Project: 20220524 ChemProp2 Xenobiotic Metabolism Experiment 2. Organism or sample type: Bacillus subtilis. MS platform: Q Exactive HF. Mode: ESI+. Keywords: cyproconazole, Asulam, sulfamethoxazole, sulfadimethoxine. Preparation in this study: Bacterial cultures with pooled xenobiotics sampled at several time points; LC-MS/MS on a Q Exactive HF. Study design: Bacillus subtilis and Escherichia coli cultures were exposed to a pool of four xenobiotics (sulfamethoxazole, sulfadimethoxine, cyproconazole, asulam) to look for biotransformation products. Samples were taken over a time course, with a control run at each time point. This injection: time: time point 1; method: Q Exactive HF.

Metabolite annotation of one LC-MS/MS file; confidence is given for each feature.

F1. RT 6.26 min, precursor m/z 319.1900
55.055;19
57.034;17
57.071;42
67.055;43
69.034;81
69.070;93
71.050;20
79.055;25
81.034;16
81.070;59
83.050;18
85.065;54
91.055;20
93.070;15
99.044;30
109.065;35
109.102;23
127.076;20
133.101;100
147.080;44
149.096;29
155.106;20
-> C19H27O4+; most likely C19H26O4 as [M+H]+. No structure assigned.
Annotated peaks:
m/z 155.106 C9H15O2+ (C10H12O2 lost)
m/z 149.096 C10H13O+ (C9H14O3 lost)
m/z 147.080 C10H11O+ (C9H16O3 lost)
m/z 133.101 C10H13+ (C9H14O4 lost)
m/z 127.076 C7H11O2+ (C12H16O2 lost)
m/z 109.102 C8H13+
m/z 109.065 C7H9O+
m/z 99.044 C5H7O2+
m/z 93.070 C7H9+
m/z 91.055 C7H7+
m/z 85.065 C5H9O+
m/z 83.050 C5H7O+
m/z 81.070 C6H9+
m/z 81.034 C5H5O+
m/z 79.055 C6H7+
m/z 71.050 C4H7O+
m/z 69.070 C5H9+
m/z 69.034 C4H5O+
m/z 67.055 C5H7+
m/z 57.071 C4H9+
m/z 57.034 C3H5O+
m/z 55.055 C4H7+

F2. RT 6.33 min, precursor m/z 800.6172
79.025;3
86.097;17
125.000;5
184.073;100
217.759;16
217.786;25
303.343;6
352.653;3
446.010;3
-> Formula only (level 4): ion C45H87NO8P+; adduct uncertain.
Annotated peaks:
m/z 184.073 C5H15NO4P+
m/z 125.000 C2H6O4P+
m/z 86.097 C5H12N+

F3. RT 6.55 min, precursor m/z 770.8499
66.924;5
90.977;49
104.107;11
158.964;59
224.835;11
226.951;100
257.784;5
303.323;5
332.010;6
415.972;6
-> No annotation.

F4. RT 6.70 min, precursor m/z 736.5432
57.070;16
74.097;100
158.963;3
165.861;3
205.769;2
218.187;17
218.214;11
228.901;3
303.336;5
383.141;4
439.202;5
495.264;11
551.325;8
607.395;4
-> No annotation.

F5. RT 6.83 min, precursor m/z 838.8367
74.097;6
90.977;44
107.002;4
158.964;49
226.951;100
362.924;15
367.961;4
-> Unknown.

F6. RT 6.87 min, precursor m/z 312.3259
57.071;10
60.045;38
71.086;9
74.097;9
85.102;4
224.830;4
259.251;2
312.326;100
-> C20H42NO+; most likely C20H41NO as [M+H]+. No structure assigned.
Annotated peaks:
m/z 312.326 precursor
m/z 85.102 C6H13+
m/z 74.097 C4H12N+
m/z 71.086 C5H11+
m/z 60.045 C2H6NO+
m/z 57.071 C4H9+
Possible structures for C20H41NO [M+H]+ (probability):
N-octadecylacetamide, CCCCCCCCCCCCCCCCCCNC(C)=O (0.46)
not listed (0.54)

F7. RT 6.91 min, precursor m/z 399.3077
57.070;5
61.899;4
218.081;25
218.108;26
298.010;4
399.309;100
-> Unassigned.

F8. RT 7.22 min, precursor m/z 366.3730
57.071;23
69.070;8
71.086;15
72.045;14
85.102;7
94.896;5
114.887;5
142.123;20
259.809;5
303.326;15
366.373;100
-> The ion is C24H48NO+.
Annotated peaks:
m/z 366.373 precursor
m/z 142.123 C8H16NO+
m/z 85.102 C6H13+
m/z 72.045 C3H6NO+
m/z 71.086 C5H11+
m/z 69.070 C5H9+
m/z 57.071 C4H9+

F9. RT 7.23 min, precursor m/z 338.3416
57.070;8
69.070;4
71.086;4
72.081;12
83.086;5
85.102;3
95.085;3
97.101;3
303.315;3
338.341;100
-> C22H44NO+; most likely C22H43NO as [M+H]+. No structure assigned.
Annotated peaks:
m/z 338.341 precursor
m/z 97.101 C7H13+
m/z 95.085 C7H11+
m/z 85.102 C6H13+
m/z 83.086 C6H11+
m/z 72.081 C4H10N+
m/z 71.086 C5H11+
m/z 69.070 C5H9+
m/z 57.070 C4H9+
